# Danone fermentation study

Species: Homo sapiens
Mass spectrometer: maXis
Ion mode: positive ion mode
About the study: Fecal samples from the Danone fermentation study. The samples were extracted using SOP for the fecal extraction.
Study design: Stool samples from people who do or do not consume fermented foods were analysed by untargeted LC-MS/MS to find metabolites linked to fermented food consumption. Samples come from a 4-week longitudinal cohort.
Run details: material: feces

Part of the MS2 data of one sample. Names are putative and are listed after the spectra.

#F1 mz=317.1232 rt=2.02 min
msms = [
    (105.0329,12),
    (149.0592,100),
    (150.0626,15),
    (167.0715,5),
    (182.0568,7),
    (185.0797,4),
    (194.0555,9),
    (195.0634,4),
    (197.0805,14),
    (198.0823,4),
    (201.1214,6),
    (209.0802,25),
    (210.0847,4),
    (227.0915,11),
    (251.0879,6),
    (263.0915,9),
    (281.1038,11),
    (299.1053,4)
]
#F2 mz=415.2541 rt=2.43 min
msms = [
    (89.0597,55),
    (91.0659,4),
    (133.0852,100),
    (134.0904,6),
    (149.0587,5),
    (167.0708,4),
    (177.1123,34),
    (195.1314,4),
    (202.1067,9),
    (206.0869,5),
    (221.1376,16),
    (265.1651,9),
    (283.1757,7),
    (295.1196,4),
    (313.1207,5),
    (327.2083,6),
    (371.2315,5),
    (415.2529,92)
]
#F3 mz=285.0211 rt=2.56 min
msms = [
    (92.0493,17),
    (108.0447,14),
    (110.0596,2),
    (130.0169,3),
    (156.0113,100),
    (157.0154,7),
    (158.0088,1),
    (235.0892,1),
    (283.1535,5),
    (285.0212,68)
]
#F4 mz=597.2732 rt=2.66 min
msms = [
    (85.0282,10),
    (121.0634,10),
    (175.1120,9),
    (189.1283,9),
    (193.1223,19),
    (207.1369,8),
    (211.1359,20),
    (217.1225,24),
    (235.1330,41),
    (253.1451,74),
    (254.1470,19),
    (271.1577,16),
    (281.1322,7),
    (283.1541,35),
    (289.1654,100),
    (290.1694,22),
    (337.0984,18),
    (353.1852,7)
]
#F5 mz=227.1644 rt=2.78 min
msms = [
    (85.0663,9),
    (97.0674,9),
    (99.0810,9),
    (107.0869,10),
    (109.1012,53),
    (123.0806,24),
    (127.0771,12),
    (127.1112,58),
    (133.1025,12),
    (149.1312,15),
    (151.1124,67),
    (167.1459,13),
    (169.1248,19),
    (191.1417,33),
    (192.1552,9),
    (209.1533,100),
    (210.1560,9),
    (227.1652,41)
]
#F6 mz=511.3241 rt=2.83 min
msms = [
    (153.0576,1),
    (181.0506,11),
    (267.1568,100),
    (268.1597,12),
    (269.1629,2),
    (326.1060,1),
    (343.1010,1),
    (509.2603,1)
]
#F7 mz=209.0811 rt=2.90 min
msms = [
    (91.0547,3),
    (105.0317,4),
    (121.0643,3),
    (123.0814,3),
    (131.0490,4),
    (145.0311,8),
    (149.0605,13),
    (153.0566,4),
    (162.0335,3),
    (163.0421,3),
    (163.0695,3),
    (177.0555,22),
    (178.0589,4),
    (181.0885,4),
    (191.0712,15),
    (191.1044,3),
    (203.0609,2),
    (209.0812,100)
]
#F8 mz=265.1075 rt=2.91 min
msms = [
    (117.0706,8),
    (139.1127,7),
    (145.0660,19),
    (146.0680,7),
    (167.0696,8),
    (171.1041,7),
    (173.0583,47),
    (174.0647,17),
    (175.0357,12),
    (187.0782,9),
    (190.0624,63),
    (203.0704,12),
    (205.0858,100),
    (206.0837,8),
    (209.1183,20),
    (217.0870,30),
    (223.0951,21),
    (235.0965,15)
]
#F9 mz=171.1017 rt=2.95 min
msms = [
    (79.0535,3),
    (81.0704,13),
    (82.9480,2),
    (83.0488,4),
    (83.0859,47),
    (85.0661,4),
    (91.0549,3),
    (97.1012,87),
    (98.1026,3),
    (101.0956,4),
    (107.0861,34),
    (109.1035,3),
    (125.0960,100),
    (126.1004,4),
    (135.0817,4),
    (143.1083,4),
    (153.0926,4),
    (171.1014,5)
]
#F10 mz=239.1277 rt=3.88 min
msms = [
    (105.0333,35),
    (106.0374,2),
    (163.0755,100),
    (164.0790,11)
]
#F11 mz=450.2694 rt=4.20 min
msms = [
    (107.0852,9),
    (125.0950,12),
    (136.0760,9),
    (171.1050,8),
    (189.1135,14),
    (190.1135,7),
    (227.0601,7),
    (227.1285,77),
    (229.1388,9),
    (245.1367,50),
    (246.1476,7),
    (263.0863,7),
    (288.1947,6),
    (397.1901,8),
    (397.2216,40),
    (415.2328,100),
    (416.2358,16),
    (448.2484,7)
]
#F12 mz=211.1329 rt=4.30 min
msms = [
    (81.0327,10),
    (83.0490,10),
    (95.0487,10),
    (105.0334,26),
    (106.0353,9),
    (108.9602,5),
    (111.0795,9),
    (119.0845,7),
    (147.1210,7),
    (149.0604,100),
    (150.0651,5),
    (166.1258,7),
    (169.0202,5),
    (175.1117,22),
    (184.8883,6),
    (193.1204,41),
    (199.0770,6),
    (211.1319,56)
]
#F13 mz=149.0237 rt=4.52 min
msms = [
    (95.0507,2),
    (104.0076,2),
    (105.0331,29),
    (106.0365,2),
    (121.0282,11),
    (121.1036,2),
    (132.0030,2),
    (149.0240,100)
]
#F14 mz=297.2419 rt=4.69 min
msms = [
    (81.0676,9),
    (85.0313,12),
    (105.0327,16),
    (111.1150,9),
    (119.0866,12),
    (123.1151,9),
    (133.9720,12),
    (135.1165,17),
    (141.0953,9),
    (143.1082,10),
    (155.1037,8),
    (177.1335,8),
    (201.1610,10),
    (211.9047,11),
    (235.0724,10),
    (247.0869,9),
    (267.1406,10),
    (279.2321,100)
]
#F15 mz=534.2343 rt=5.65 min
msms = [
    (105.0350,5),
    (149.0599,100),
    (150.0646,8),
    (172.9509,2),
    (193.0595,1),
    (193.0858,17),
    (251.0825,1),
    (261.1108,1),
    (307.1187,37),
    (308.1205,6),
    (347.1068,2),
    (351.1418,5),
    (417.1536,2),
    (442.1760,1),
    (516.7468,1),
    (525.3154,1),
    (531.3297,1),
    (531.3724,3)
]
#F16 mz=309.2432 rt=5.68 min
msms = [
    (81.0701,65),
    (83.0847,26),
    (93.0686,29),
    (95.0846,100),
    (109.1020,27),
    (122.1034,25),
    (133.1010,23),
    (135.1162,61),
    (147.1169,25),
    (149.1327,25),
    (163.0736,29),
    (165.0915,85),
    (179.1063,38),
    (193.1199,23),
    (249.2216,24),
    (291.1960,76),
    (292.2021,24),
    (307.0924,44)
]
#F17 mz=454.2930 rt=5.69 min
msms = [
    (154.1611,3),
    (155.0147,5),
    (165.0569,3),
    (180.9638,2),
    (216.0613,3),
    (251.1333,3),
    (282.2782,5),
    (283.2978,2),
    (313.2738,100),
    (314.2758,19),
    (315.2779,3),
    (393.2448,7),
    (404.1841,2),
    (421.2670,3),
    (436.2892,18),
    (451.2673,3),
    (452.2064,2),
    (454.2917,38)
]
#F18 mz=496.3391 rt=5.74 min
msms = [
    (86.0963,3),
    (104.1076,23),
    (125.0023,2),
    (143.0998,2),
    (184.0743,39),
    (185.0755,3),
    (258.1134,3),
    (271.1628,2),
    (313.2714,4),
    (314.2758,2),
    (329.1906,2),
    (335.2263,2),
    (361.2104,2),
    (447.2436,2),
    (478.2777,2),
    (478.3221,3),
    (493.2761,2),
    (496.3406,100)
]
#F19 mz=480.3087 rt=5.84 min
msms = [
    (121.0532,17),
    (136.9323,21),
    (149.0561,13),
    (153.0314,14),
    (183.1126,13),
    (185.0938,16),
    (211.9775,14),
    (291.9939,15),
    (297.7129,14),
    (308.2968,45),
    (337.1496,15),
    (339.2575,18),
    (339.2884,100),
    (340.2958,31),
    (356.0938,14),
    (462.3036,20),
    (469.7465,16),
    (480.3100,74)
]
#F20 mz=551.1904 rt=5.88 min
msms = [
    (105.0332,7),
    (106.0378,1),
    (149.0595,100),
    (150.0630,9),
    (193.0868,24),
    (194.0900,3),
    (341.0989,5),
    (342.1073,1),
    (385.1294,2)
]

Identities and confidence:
F1 (317.1232): Ion formula C14H21O8+; adduct and structure open. May be an in-source fragment.
Fragment ions: 105.0329: C7H5O+; 149.0592: C9H9O2+; 185.0797: C9H13O4+; 197.0805: C10H13O4+; 209.0802: C11H13O4+; 227.0915: C11H15O5+ (loss of C3H6O3); 263.0915: C14H15O5+ (loss of 3 H2O)
F2 (415.2541): C18H38O10, [M+H]+: Nonaethylene glycol or an isomer (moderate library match). OCCOCCOCCOCCOCCOCCOCCOCCOCCO. (Organooxygen compounds).
Fragment ions: 89.0597: C4H9O2+; 133.0852: C6H13O3+; 177.1123: C8H17O4+; 221.1376: C10H21O5+; 265.1651: C12H25O6+; 283.1757: C12H27O7+; 415.2529: C18H39O10+ (precursor)
F3 (285.0211): Level 2: Sulfachloropyridazine | C10H9ClN4O2S | [M+H]+ | Nc1ccc(S(=O)(=O)Nc2ccc(Cl)nn2)cc1 The isomer Sulfaclozine (Nc1ccc(S(=O)(=O)Nc2cncc(Cl)n2)cc1) fits about as well.
Fragment ions: 92.0493: C6H6N+; 108.0447: C6H6NO+; 110.0596: C6H8NO+; 130.0169: C4H5ClN3+; 156.0113: C6H6NO2S+; 285.0212: C10H10ClN4O2S+ (precursor)
F4 (597.2732): Ion C26H45O15+, likely [M+H]+ of C26H44O15; structure open.
Fragment ions: 85.0282: C4H5O2+; 175.1120: C12H15O+; 189.1283: C13H17O+; 193.1223: C12H17O2+; 207.1369: C13H19O2+; 217.1225: C14H17O2+; 235.1330: C14H19O3+; 281.1322: C22H17+; 283.1541: C15H23O5+; 289.1654: C14H25O6+; 337.0984: C9H21O13+
F5 (227.1644): Ion C13H23O3+, likely [M+H]+ of C13H22O3; structure open.
Fragment ions: 99.0810: C6H11O+; 109.1012: C8H13+; 123.0806: C8H11O+; 127.1112: C8H15O+; 151.1124: C10H15O+ (loss of C3H8O2); 209.1533: C13H21O2+ (loss of H2O); 227.1652: C13H23O3+ (precursor)
F6 (511.3241): Ion formula C26H48NaO8+; adduct and structure open.
Fragment ions: 267.1568: C13H24NaO4+
F7 (209.0811): Ion formula C11H13O4+; adduct and structure open.
Ranked candidates for C11H12O4 [M+H]+: Sinapaldehyde, COc1cc(C=CC=O)cc(OC)c1O 26%; COC(=O)C1=CC2OC1(C)C1(CC1)C2=O 17%; COC(=O)C1=COC2OCC3C=CC1C32 (in silico) 3%; something else 54%
Fragment ions: 91.0547: C7H7+; 121.0643: C8H9O+ (loss of C3H4O3); 131.0490: C9H7O+ (loss of C2H6O3); 149.0605: C9H9O2+ (loss of C2H4O2); 177.0555: C10H9O3+ (loss of CH4O); 191.0712: C11H11O3+ (loss of H2O); 209.0812: C11H13O4+ (precursor)
F8 (265.1075): Ion formula C14H17O5+; adduct and structure open.
Ranked candidates for C14H16O5 [M+H]+: COC(=O)C=CC=Cc1cc(OC)c(O)c(OC)c1 13%; something else 87%
Fragment ions: 117.0706: C9H9+; 167.0696: C9H11O3+ (loss of C5H6O2); 190.0624: C11H10O3+•; 203.0704: C12H11O3+ (loss of C2H6O2); 205.0858: C12H13O3+ (loss of C2H4O2); 209.1183: C12H17O3+ (loss of C2O2); 217.0870: C13H13O3+ (loss of CH4O2); 223.0951: C12H15O4+ (loss of C2H2O); 235.0965: C13H15O4+ (loss of CH2O)
F9 (171.1017): Ion formula C9H15O3+; adduct and structure open.
Fragment ions: 81.0704: C6H9+ (loss of C3H6O3); 83.0488: C5H7O+ (loss of C4H8O2); 83.0859: C6H11+ (loss of C3H4O3); 97.1012: C7H13+ (loss of C2H2O3); 101.0956: C6H13O+ (loss of C3H2O2); 107.0861: C8H11+ (loss of CH2O2 + H2O); 125.0960: C8H13O+ (loss of CH2O2); 171.1014: C9H15O3+ (precursor)
F10 (239.1277): Ion C13H19O4+, likely [M+H]+ of C13H18O4; structure open. Class: Benzene and substituted derivatives.
Ranked candidates for C13H18O4 [M+H]+: 1-(2-hydroxypropoxy)propan-2-yl benzoate, CC(O)COCC(C)OC(=O)c1ccccc1 30%; 3-(3-hydroxypropoxy)propyl benzoate, O=C(OCCCOCCCO)c1ccccc1 12%; 2-(2-hydroxypropoxy)propyl benzoate, CC(O)COC(C)COC(=O)c1ccccc1 6%; 1-(1-hydroxypropan-2-yloxy)propan-2-yl benzoate, CC(CO)OCC(C)OC(=O)c1ccccc1 6%; 2-(1-hydroxypropan-2-yloxy)propyl benzoate, CC(CO)OC(C)COC(=O)c1ccccc1 3%; something else 43%
Fragment ions: 105.0333: C7H5O+; 163.0755: C10H11O2+ (loss of C3H8O2)
F11 (450.2694): Ion formula probably C21H40NO9+.
Fragment ions: 107.0852: C8H11+; 227.1285: C12H19O4+; 246.1476: C15H20NO2+; 288.1947: C18H26NO2+; 397.2216: C21H33O7+ (loss of 2 H2O + NH3); 415.2328: C21H35O8+ (loss of H2O + NH3)
F12 (211.1329): Ion formula C12H19O3+; adduct and structure open.
Fragment ions: 81.0327: C5H5O+; 83.0490: C5H7O+; 95.0487: C6H7O+; 105.0334: C7H5O+; 111.0795: C7H11O+; 149.0604: C9H9O2+ (loss of C3H10O); 175.1117: C12H15O+ (loss of 2 H2O); 211.1319: C12H19O3+ (precursor)
F13 (149.0237): Ion formula C8H5O3+; adduct and structure open.
Fragment ions: 105.0331: C7H5O+ (loss of CO2); 121.0282: C7H5O2+ (loss of CO); 149.0240: C8H5O3+ (precursor)
F14 (297.2419): Ion formula C18H33O3+; adduct and structure open.
Fragment ions: 105.0327: C7H5O+; 135.1165: C10H15+; 279.2321: C18H31O2+ (loss of H2O)
F15 (534.2343): Ion C27H36NO10+, likely [M+NH4]+ of C27H32O10; structure open. Class: Benzene and substituted derivatives.
Ranked candidates for C27H32O10 [M+NH4]+: O=C(CCCC(=O)OCCOCCOC(=O)c1ccccc1)OCCOCCOC(=O)c1ccccc1 (in silico) 20%; something else 80%
Fragment ions: 149.0599: C9H9O2+; 193.0858: C11H13O3+; 307.1187: C16H19O6+; 351.1418: C18H23O7+
F16 (309.2432): Ion formula C19H33O3+; adduct and structure open.
Fragment ions: 81.0701: C6H9+; 83.0847: C6H11+; 95.0846: C7H11+; 109.1020: C8H13+; 133.1010: C10H13+; 135.1162: C10H15+; 147.1169: C11H15+; 149.1327: C11H17+; 165.0915: C10H13O2+; 179.1063: C11H15O2+; 249.2216: C17H29O+ (loss of C2H4O2)
F17 (454.2930): lysophosphatidylethanolamine; LPE 16:0; C21H44NO7P; [M+H]+. Branching and the place of the chain on the backbone are not determined.
Fragment ions: 282.2782: C18H36NO+; 313.2738: C19H37O3+; 454.2917: C21H45NO7P+ (precursor)
F18 (496.3391): Fragments are those of a lysophosphatidylcholine. Mass fits LPC 16:0, C24H50NO7P, as [M+H]+. Branching and the place of the chain on the backbone are not determined.
Fragment ions: 86.0963: C5H12N+; 104.1076: C5H14NO+; 184.0743: C5H15NO4P+; 496.3406: C24H51NO7P+ (precursor)
F19 (480.3087): LPE 18:1, C23H46NO7P, [M+H]+; lysophosphatidylethanolamine by its class-specific fragments.
Fragment ions: 153.0314: C4H10O4P+; 185.0938: C6H18O4P+; 339.2884: C21H39O3+; 480.3100: C23H47NO7P+ (precursor)
F20 (551.1904): Ion C30H31O10+, likely [M+H]+ of C30H30O10; structure open. Class: Benzene and substituted derivatives.
Ranked candidates for C30H30O10 [M+H]+: O=C(OCCOCCOC(=O)c1ccccc1C(=O)OCCOCCOC(=O)c1ccccc1)c1ccccc1 (in silico) 22%; something else 78%
Fragment ions: 105.0332: C7H5O+; 149.0595: C9H9O2+; 193.0868: C11H13O3+
